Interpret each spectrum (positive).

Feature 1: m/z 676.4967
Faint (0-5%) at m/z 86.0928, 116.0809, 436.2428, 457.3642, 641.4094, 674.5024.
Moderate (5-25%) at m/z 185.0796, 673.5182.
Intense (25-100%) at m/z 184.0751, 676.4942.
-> phosphatidylcholine; PC 28:1; C36H70NO8P; [M+H]+. Retention time: 549 s.

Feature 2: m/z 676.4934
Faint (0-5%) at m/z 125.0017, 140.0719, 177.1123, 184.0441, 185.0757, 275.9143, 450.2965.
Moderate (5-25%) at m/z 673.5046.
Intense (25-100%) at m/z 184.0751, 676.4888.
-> Lipid: PC 28:1 (C36H70NO8P, [M+H]+). Sum composition; the individual chains are not resolved. Retention time: 544 s.

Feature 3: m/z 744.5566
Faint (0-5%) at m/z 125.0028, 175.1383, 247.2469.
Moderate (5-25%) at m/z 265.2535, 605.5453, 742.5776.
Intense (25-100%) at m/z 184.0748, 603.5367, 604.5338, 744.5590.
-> Ion formula C41H79NO8P+; adduct and structure open. Confidence 0.99. Retention time: 543 s.

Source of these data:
Organism or sample type: Mus musculus
Instrument: Bruker impact HD (Q-TOF)
Preparation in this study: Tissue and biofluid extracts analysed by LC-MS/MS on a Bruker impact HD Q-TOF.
Time: embryonic day 17.5
Treatment: saline (vehicle control)
Material: fetal brain
Study: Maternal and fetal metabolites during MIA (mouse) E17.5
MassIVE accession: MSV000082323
